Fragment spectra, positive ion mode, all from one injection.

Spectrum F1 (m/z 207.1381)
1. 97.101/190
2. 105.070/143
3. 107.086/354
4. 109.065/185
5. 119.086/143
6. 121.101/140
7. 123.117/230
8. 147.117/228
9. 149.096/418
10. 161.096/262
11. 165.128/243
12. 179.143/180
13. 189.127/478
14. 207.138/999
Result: Ion formula C13H19O2+; adduct and structure open. It comes off at 6.6 min.
Annotated peaks: 97.101: C7H13+ | 105.070: C8H9+ | 107.086: C8H11+ | 109.065: C7H9O+ (C6H10O lost) | 119.086: C9H11+ (C4H8O2 lost) | 121.101: C9H13+ (C4H6O2 lost) | 123.117: C9H15+ (C4H4O2 lost) | 147.117: C11H15+ (C2H4O2 lost) | 149.096: C10H13O+ (C3H6O lost) | 161.096: C11H13O+ (C2H6O lost) | 165.128: C11H17O+ (C2H2O lost) | 179.143: C12H19O+ (CO lost) | 189.127: C13H17O+ (H2O lost) | 207.138: precursor

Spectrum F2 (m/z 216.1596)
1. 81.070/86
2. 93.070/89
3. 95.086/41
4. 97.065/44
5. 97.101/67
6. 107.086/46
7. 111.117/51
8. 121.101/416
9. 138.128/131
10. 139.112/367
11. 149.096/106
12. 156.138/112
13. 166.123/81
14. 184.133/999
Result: Ion formula C11H22NO3+; adduct and structure open. It comes off at 6.6 min.
Annotated peaks: 81.070: C6H9+ | 93.070: C7H9+ | 95.086: C7H11+ | 97.065: C6H9O+ | 97.101: C7H13+ | 107.086: C8H11+ | 111.117: C8H15+ | 121.101: C9H13+ (C2H9NO3 lost) | 138.128: C9H16N+ (C2H6O3 lost) | 139.112: C9H15O+ (C2H7NO2 lost) | 149.096: C10H13O+ (CH9NO2 lost) | 156.138: C9H18NO+ (C2H4O2 lost) | 166.123: C10H16NO+ (CH6O2 lost) | 184.133: C10H18NO2+ (CH4O lost)

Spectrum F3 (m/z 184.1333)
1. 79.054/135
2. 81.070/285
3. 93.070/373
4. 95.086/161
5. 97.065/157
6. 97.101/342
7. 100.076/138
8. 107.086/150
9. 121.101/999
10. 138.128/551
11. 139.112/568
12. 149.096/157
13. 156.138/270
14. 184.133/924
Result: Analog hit: Sebacic acid | O=C(O)CCCCCCCCC(=O)O | [M+H-H2O]+ | delta -0.9840 | +HN -O. Ion formula C10H18NO2+. The link is tentative. Possibly an in-source product of F2. It comes off at 6.6 min.
Annotated peaks: 79.054: C6H7+ | 81.070: C6H9+ | 93.070: C7H9+ (C3H9NO2 lost) | 95.086: C7H11+ (C3H7NO2 lost) | 97.065: C6H9O+ (C4H9NO lost) | 97.101: C7H13+ (C3H5NO2 lost) | 107.086: C8H11+ (C2H7NO2 lost) | 121.101: C9H13+ (CH5NO2 lost) | 138.128: C9H16N+ (CH2O2 lost) | 139.112: C9H15O+ (CH3NO lost) | 149.096: C10H13O+ (H2O + NH3 lost) | 156.138: C9H18NO+ (CO lost) | 184.133: precursor

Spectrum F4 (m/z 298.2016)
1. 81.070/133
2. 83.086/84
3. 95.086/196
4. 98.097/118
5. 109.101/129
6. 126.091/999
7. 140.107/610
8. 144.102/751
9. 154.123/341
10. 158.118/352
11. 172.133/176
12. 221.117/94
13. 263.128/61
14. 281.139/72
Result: Ion formula C16H28NO4+; adduct and structure open. It comes off at 6.6 min.
Annotated peaks: 81.070: C6H9+ | 83.086: C6H11+ | 95.086: C7H11+ | 98.097: C6H12N+ | 109.101: C8H13+ | 126.091: C7H12NO+ | 140.107: C8H14NO+ | 144.102: C7H14NO2+ | 154.123: C9H16NO+ | 158.118: C8H16NO2+ | 172.133: C9H18NO2+ | 221.117: C13H17O3+ (C3H11NO lost)

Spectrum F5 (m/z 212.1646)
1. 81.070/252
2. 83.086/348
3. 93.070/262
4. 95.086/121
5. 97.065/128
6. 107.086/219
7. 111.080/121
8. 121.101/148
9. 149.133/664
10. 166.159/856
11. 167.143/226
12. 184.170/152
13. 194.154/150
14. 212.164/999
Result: Ion formula C12H22NO2+; adduct and structure open. It comes off at 6.7 min.
Annotated peaks: 81.070: C6H9+ | 83.086: C6H11+ | 93.070: C7H9+ | 95.086: C7H11+ | 97.065: C6H9O+ | 107.086: C8H11+ | 111.080: C7H11O+ | 121.101: C9H13+ (C3H9NO2 lost) | 149.133: C11H17+ (CH5NO2 lost) | 166.159: C11H20N+ (CH2O2 lost) | 167.143: C11H19O+ (CH3NO lost) | 184.170: C11H22NO+ (CO lost) | 194.154: C12H20NO+ (H2O lost) | 212.164: precursor

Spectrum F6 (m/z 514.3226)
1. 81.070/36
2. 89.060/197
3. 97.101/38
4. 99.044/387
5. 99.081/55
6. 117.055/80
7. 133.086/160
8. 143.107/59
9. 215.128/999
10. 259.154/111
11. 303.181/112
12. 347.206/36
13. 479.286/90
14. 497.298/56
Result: C23H48NO11+; most likely C23H44O11 as [M+NH4]+. No structure assigned. It comes off at 6.7 min.
Annotated peaks: 89.060: C4H9O2+ | 99.044: C5H7O2+ | 99.081: C6H11O+ | 117.055: C5H9O3+ | 133.086: C6H13O3+ | 143.107: C8H15O2+ | 215.128: C11H19O4+ | 259.154: C13H23O5+ | 479.286: C23H43O10+ (H2O + NH3 lost)

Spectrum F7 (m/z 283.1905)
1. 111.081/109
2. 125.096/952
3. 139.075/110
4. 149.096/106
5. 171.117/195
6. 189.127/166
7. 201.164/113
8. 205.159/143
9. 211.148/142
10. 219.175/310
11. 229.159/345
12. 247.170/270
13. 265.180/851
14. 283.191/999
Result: C16H27O4+; most likely C16H26O4 as [M+H]+. No structure assigned. It comes off at 6.7 min.
Annotated peaks: 111.081: C7H11O+ | 125.096: C8H13O+ | 139.075: C8H11O2+ | 149.096: C10H13O+ | 171.117: C13H15+ | 189.127: C13H17O+ (C3H10O3 lost) | 201.164: C15H21+ (CH6O4 lost) | 205.159: C14H21O+ (C2H6O3 lost) | 211.148: C16H19+ (H8O4 lost) | 219.175: C15H23O+ (CH2O2 + H2O lost) | 229.159: C16H21O+ (3 H2O lost) | 247.170: C16H23O2+ (2 H2O lost) | 265.180: C16H25O3+ (H2O lost) | 283.191: precursor

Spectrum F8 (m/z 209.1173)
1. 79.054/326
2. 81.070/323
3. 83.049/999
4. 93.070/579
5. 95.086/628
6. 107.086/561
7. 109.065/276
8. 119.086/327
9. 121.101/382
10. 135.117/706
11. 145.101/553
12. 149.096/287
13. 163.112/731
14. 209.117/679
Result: Ion formula C12H17O3+; adduct and structure open. It comes off at 6.7 min.
Annotated peaks: 79.054: C6H7+ | 81.070: C6H9+ | 83.049: C5H7O+ | 93.070: C7H9+ | 95.086: C7H11+ | 107.086: C8H11+ | 109.065: C7H9O+ | 119.086: C9H11+ (C3H6O3 lost) | 121.101: C9H13+ (C3H4O3 lost) | 135.117: C10H15+ (C2H2O3 lost) | 145.101: C11H13+ (CH2O2 + H2O lost) | 149.096: C10H13O+ (C2H4O2 lost) | 163.112: C11H15O+ (CH2O2 lost) | 209.117: precursor

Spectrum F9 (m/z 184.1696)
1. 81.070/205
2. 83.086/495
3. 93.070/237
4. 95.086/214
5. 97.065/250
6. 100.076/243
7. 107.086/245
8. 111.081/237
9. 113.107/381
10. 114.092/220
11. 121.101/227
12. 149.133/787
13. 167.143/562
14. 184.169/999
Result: Ion formula C11H22NO+; adduct and structure open. It comes off at 6.7 min.
Annotated peaks: 81.070: C6H9+ | 83.086: C6H11+ | 93.070: C7H9+ (C4H13NO lost) | 95.086: C7H11+ (C4H11NO lost) | 97.065: C6H9O+ (C5H13N lost) | 100.076: C5H10NO+ (C6H12 lost) | 107.086: C8H11+ (C3H11NO lost) | 111.081: C7H11O+ (C4H11N lost) | 114.092: C6H12NO+ (C5H10 lost) | 121.101: C9H13+ (C2H9NO lost) | 149.133: C11H17+ (H2O + NH3 lost) | 167.143: C11H19O+ (NH3 lost) | 184.169: precursor

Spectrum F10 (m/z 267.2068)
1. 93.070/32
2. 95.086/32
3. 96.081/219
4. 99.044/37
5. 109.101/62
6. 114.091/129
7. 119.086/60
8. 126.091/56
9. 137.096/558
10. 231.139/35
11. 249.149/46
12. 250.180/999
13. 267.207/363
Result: Ion formula C15H27N2O2+; adduct and structure open. It comes off at 6.7 min.
Annotated peaks: 96.081: C6H10N+ | 109.101: C8H13+ | 114.091: C6H12NO+ | 119.086: C9H11+ | 126.091: C7H12NO+ | 137.096: C9H13O+ | 250.180: C15H24NO2+ (NH3 lost) | 267.207: precursor

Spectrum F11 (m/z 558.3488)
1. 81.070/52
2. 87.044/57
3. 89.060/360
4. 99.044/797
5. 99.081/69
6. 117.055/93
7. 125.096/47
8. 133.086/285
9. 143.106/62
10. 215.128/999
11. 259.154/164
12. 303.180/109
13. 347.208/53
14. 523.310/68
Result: C25H52NO12+; most likely C25H48O12 as [M+NH4]+. No structure assigned. It comes off at 6.8 min.
Possible structures for C25H48O12 [M+NH4]+ (probability): O=C(O)CCCCCCCC(=O)OCCOCCOCCOCCOCCOCCOCCOCCO (in silico) 0.13 | O=C(CCCCCCCC(=O)OCCOCCOCCOCCO)OCCOCCOCCOCCO (in silico) 0.09 | something else 0.78
Annotated peaks: 81.070: C6H9+ | 87.044: C4H7O2+ | 89.060: C4H9O2+ | 99.044: C5H7O2+ | 99.081: C6H11O+ | 117.055: C5H9O3+ | 125.096: C8H13O+ | 133.086: C6H13O3+ | 143.106: C8H15O2+ | 215.128: C11H19O4+ | 259.154: C13H23O5+ | 303.180: C15H27O6+

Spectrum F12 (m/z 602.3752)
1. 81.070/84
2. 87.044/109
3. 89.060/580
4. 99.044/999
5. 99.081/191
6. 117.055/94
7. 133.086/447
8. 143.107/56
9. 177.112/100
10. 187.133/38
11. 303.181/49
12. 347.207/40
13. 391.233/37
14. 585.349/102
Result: C27H56NO13+; most likely C27H52O13 as [M+NH4]+. No structure assigned. It comes off at 6.8 min.
Annotated peaks: 81.070: C6H9+ | 87.044: C4H7O2+ | 89.060: C4H9O2+ | 99.044: C5H7O2+ | 99.081: C6H11O+ | 117.055: C5H9O3+ | 133.086: C6H13O3+ | 143.107: C8H15O2+ | 177.112: C8H17O4+ | 303.181: C15H27O6+ | 585.349: C27H53O13+ (NH3 lost)

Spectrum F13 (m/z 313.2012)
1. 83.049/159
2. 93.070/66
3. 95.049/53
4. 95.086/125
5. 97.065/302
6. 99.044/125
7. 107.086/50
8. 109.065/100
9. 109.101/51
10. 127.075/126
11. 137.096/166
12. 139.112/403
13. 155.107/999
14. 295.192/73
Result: Ion formula C17H29O5+; adduct and structure open. It comes off at 6.8 min.
Annotated peaks: 83.049: C5H7O+ | 93.070: C7H9+ | 95.049: C6H7O+ | 95.086: C7H11+ | 97.065: C6H9O+ | 99.044: C5H7O2+ | 107.086: C8H11+ | 109.065: C7H9O+ | 109.101: C8H13+ | 127.075: C7H11O2+ | 137.096: C9H13O+ | 139.112: C9H15O+ | 155.107: C9H15O2+ | 295.192: C17H27O4+ (H2O lost)

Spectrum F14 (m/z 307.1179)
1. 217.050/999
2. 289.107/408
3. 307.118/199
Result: C16H19O6+; most likely C16H18O6 as [M+H]+. No structure assigned. It comes off at 6.8 min.
Annotated peaks: 217.050: C12H9O4+ (C4H10O2 lost) | 289.107: C16H17O5+ (H2O lost) | 307.118: precursor

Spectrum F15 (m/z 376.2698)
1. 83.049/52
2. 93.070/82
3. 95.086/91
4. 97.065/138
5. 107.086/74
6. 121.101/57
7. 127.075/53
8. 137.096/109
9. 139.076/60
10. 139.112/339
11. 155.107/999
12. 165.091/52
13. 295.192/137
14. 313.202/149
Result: C19H38NO6+; most likely C19H34O6 as [M+NH4]+. No structure assigned. It comes off at 6.8 min.
Annotated peaks: 83.049: C5H7O+ | 93.070: C7H9+ | 95.086: C7H11+ | 97.065: C6H9O+ | 107.086: C8H11+ | 121.101: C9H13+ | 127.075: C7H11O2+ | 137.096: C9H13O+ | 139.076: C8H11O2+ | 139.112: C9H15O+ | 155.107: C9H15O2+ | 165.091: C10H13O2+ | 313.202: C17H29O5+ (C2H9NO lost)

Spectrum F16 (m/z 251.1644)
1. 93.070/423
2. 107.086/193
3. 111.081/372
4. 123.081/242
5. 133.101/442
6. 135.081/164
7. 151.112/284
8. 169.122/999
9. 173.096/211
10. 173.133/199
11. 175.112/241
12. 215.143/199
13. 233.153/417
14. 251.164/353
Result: Ion formula C15H23O3+; adduct and structure open. It comes off at 6.8 min.
Annotated peaks: 93.070: C7H9+ | 107.086: C8H11+ | 111.081: C7H11O+ | 123.081: C8H11O+ | 133.101: C10H13+ | 135.081: C9H11O+ | 151.112: C10H15O+ | 169.122: C10H17O2+ (C5H6O lost) | 173.096: C12H13O+ (C3H10O2 lost) | 173.133: C13H17+ (C2H6O3 lost) | 175.112: C12H15O+ (C3H8O2 lost) | 215.143: C15H19O+ (2 H2O lost) | 233.153: C15H21O2+ (H2O lost) | 251.164: precursor

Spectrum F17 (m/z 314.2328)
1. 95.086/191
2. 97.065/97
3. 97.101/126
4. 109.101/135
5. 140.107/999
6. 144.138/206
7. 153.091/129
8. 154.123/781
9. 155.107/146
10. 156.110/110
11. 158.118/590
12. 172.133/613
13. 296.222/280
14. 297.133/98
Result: Ion formula C17H32NO4+; adduct and structure open. It comes off at 6.8 min.
Annotated peaks: 95.086: C7H11+ | 97.065: C6H9O+ | 97.101: C7H13+ | 109.101: C8H13+ | 140.107: C8H14NO+ | 144.138: C8H18NO+ | 153.091: C9H13O2+ | 154.123: C9H16NO+ | 155.107: C9H15O2+ | 158.118: C8H16NO2+ | 172.133: C9H18NO2+ | 296.222: C17H30NO3+ (H2O lost)

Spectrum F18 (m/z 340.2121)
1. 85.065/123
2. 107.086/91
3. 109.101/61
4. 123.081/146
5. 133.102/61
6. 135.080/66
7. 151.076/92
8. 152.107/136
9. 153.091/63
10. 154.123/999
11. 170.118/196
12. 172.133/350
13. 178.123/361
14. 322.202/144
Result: Ion formula C18H30NO5+; adduct and structure open. It comes off at 6.8 min.
Annotated peaks: 85.065: C5H9O+ | 107.086: C8H11+ | 109.101: C8H13+ | 123.081: C8H11O+ | 133.102: C10H13+ | 135.080: C9H11O+ | 151.076: C9H11O2+ | 152.107: C9H14NO+ | 153.091: C9H13O2+ | 154.123: C9H16NO+ | 170.118: C9H16NO2+ | 172.133: C9H18NO2+ | 178.123: C11H16NO+ | 322.202: C18H28NO4+ (H2O lost)

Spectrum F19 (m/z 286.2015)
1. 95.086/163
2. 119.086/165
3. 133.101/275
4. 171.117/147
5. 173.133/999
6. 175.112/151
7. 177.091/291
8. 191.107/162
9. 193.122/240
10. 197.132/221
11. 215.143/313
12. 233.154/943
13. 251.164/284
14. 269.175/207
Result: Ion formula C15H28NO4+; adduct and structure open. It comes off at 6.8 min.
Annotated peaks: 95.086: C7H11+ | 119.086: C9H11+ | 133.101: C10H13+ | 171.117: C13H15+ | 173.133: C13H17+ | 175.112: C12H15O+ | 191.107: C12H15O2+ (C3H13NO2 lost) | 193.122: C12H17O2+ (C3H11NO2 lost) | 197.132: C15H17+ (H11NO4 lost) | 215.143: C15H19O+ (H9NO3 lost) | 233.154: C15H21O2+ (2 H2O + NH3 lost) | 251.164: C15H23O3+ (H2O + NH3 lost) | 269.175: C15H25O4+ (NH3 lost)

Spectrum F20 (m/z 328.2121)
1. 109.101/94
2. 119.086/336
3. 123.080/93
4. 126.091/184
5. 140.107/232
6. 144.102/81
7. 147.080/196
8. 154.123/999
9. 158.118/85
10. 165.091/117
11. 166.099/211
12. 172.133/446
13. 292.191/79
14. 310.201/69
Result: Ion formula C17H30NO5+; adduct and structure open. It comes off at 6.8 min.
Annotated peaks: 109.101: C8H13+ | 119.086: C9H11+ | 123.080: C8H11O+ | 126.091: C7H12NO+ | 140.107: C8H14NO+ | 144.102: C7H14NO2+ | 147.080: C10H11O+ | 154.123: C9H16NO+ | 158.118: C8H16NO2+ | 165.091: C10H13O2+ | 166.099: C10H14O2+• | 172.133: C9H18NO2+ | 292.191: C17H26NO3+ (2 H2O lost) | 310.201: C17H28NO4+ (H2O lost)

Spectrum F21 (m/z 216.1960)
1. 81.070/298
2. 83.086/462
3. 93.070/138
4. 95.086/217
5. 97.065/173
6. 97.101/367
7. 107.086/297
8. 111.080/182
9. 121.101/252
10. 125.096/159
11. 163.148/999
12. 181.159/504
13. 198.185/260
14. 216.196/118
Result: Ion formula C12H26NO2+; adduct and structure open. It comes off at 6.8 min.
Annotated peaks: 81.070: C6H9+ | 83.086: C6H11+ | 93.070: C7H9+ | 95.086: C7H11+ | 97.065: C6H9O+ | 97.101: C7H13+ | 107.086: C8H11+ | 111.080: C7H11O+ | 121.101: C9H13+ (C3H13NO2 lost) | 163.148: C12H19+ (2 H2O + NH3 lost) | 181.159: C12H21O+ (H2O + NH3 lost) | 198.185: C12H24NO+ (H2O lost) | 216.196: precursor

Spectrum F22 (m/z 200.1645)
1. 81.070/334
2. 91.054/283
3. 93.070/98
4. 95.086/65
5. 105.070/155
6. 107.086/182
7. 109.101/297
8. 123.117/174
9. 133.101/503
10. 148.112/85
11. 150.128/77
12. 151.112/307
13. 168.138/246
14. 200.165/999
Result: Ion formula C11H22NO2+; adduct and structure open. It comes off at 6.8 min.
Annotated peaks: 81.070: C6H9+ | 91.054: C7H7+ | 93.070: C7H9+ | 95.086: C7H11+ | 105.070: C8H9+ (C3H13NO2 lost) | 107.086: C8H11+ (C3H11NO2 lost) | 109.101: C8H13+ (C3H9NO2 lost) | 123.117: C9H15+ (C2H7NO2 lost) | 133.101: C10H13+ (CH9NO2 lost) | 148.112: C10H14N+ (CH8O2 lost) | 150.128: C10H16N+ (CH6O2 lost) | 151.112: C10H15O+ (CH7NO lost) | 168.138: C10H18NO+ (CH4O lost) | 200.165: precursor

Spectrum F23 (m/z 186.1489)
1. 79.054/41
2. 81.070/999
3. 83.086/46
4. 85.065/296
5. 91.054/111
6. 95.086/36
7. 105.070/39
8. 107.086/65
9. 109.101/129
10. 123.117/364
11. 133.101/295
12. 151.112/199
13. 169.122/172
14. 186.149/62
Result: Ion formula C10H20NO2+; adduct and structure open. It comes off at 6.8 min.
Annotated peaks: 79.054: C6H7+ | 81.070: C6H9+ | 83.086: C6H11+ | 85.065: C5H9O+ | 91.054: C7H7+ (C3H13NO2 lost) | 107.086: C8H11+ (C2H9NO2 lost) | 109.101: C8H13+ (C2H7NO2 lost) | 123.117: C9H15+ (CH5NO2 lost) | 133.101: C10H13+ (2 H2O + NH3 lost) | 151.112: C10H15O+ (H2O + NH3 lost) | 169.122: C10H17O2+ (NH3 lost) | 186.149: precursor

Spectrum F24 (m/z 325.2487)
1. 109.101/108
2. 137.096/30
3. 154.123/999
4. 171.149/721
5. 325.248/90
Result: C18H33N2O3+; most likely C18H32N2O3 as [M+H]+. No structure assigned. It comes off at 6.9 min.
Annotated peaks: 109.101: C8H13+ | 154.123: C9H16NO+ | 171.149: C9H19N2O+ | 325.248: precursor

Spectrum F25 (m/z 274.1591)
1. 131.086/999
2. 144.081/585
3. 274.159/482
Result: C20H20N+; most likely C20H19N as [M+H]+. No structure assigned. It comes off at 6.9 min.
Annotated peaks: 131.086: C10H11+ | 144.081: C10H10N+ | 274.159: precursor

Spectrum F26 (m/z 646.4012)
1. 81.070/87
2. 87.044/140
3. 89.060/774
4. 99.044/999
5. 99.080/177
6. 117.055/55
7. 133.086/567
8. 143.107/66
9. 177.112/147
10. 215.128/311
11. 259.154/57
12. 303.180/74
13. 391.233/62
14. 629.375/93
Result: C29H60NO14+; most likely C29H56O14 as [M+NH4]+. No structure assigned. Class: Carboxylic acids and derivatives. It comes off at 6.9 min.
Possible structures for C29H56O14 [M+NH4]+ (probability): C#CCOCCOCCOCCOCCOCCOCCOCCOCCOCCOCCOCCOCCOCCO 0.21 | something else 0.79
Annotated peaks: 81.070: C6H9+ | 87.044: C4H7O2+ | 89.060: C4H9O2+ | 99.044: C5H7O2+ | 99.080: C6H11O+ | 117.055: C5H9O3+ | 133.086: C6H13O3+ | 143.107: C8H15O2+ | 177.112: C8H17O4+ | 215.128: C11H19O4+ | 259.154: C13H23O5+ | 303.180: C15H27O6+ | 629.375: C29H57O14+ (NH3 lost)

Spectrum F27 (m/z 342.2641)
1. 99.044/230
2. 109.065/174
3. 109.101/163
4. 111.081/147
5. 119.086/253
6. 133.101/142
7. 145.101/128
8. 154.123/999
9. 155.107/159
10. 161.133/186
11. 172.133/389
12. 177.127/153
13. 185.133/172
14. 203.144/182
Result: Ion formula probably C19H36NO4+. Another ion of the same compound would help confirm this. It comes off at 6.9 min.
Annotated peaks: 99.044: C5H7O2+ | 109.065: C7H9O+ | 109.101: C8H13+ | 111.081: C7H11O+ | 119.086: C9H11+ | 133.101: C10H13+ | 145.101: C11H13+ | 154.123: C9H16NO+ | 155.107: C9H15O2+ | 161.133: C12H17+ | 172.133: C9H18NO2+ | 177.127: C12H17O+ | 185.133: C14H17+

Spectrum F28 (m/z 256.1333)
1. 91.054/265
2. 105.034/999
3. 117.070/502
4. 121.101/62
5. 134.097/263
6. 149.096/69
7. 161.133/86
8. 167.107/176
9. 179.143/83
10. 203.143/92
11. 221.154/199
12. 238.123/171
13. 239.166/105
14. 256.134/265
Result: Level 3: C16H17NO2 | [M+H]+ | N-Benzoyl-L-phenylalaninol or isomer | O=C(NC(CO)Cc1ccccc1)c1ccccc1. It comes off at 6.9 min.
Annotated peaks: 91.054: C7H7+ | 105.034: C7H5O+ | 117.070: C9H9+ | 134.097: C9H12N+ | 238.123: C16H16NO+ (H2O lost) | 256.134: precursor

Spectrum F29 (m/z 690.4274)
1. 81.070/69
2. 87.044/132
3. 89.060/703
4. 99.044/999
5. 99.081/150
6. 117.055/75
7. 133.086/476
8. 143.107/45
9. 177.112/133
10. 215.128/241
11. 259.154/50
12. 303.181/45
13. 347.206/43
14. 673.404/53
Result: C31H64NO15+; most likely C31H60O15 as [M+NH4]+. No structure assigned. It comes off at 6.9 min.
Possible structures for C31H60O15 [M+NH4]+ (probability): C#CCOCCOCCOCCOCCOCCOCCOCCOCCOCCOCCOCCOCCOCCOCCO 0.19 | C=CC(=O)OCCOCCOCCOCCOCCOCCOCCOCCOCCOCCOCCOCCOCCOCC 0.06 | something else 0.75
Annotated peaks: 81.070: C6H9+ | 87.044: C4H7O2+ | 89.060: C4H9O2+ | 99.044: C5H7O2+ | 99.081: C6H11O+ | 117.055: C5H9O3+ | 133.086: C6H13O3+ | 143.107: C8H15O2+ | 177.112: C8H17O4+ | 215.128: C11H19O4+ | 259.154: C13H23O5+ | 303.181: C15H27O6+ | 347.206: C17H31O7+

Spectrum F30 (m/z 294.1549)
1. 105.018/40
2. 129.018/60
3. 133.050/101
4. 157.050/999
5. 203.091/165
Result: C12H20O7, seen as [M+NH4]+. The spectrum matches Triethyl citrate, CCOC(=O)CC(O)(CC(=O)OCC)C(=O)OCC (MSI level 2). It comes off at 7.0 min.
Annotated peaks: 105.018: C3H5O4+ | 129.018: C5H5O4+ | 133.050: C5H9O4+ | 157.050: C7H9O4+ | 203.091: C9H15O5+ (C3H9NO2 lost)

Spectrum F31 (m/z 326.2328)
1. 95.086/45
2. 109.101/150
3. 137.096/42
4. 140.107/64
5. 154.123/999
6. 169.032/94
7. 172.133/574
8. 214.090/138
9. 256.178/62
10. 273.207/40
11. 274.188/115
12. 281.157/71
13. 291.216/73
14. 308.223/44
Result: Ion formula C18H32NO4+; adduct and structure open. It comes off at 7.0 min.
Annotated peaks: 95.086: C7H11+ | 109.101: C8H13+ | 137.096: C9H13O+ | 140.107: C8H14NO+ | 154.123: C9H16NO+ | 172.133: C9H18NO2+ | 308.223: C18H30NO3+ (H2O lost)

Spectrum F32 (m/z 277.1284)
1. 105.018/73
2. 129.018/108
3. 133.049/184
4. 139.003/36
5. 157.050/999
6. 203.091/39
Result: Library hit: Triethyl citrate; C12H20O7; [M+H]+; CCOC(=O)CC(O)(CC(=O)OCC)C(=O)OCC. It comes off at 7.0 min.
Annotated peaks: 105.018: C3H5O4+ | 129.018: C5H5O4+ | 133.049: C5H9O4+ | 157.050: C7H9O4+ | 203.091: C9H15O5+ (C3H6O2 lost)

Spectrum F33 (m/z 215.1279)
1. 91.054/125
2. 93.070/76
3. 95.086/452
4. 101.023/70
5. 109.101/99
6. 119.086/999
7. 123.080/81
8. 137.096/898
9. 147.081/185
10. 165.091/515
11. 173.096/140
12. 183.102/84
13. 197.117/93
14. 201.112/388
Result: Ion formula C11H19O4+; adduct and structure open. Co-elutes with F29, which gives this ion as a fragment: possibly formed in the source. It comes off at 7.0 min.
Annotated peaks: 91.054: C7H7+ | 93.070: C7H9+ | 95.086: C7H11+ | 101.023: C4H5O3+ | 109.101: C8H13+ | 119.086: C9H11+ (C2H8O4 lost) | 123.080: C8H11O+ (C3H8O3 lost) | 137.096: C9H13O+ (C2H6O3 lost) | 147.081: C10H11O+ (CH8O3 lost) | 165.091: C10H13O2+ (CH6O2 lost) | 183.102: C10H15O3+ (CH4O lost) | 197.117: C11H17O3+ (H2O lost) | 201.112: C10H17O4+ (CH2 lost)

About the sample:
Source given for the study: environmental samples
Mass spectrometer: Q Exactive
Study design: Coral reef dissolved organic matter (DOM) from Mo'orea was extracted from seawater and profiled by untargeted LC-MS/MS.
Material: seawater DOM (PPL extract)
Method: Q Exactive LC-MS/MS, PPL extract
Setting: coral reef, Mo'orea
Project: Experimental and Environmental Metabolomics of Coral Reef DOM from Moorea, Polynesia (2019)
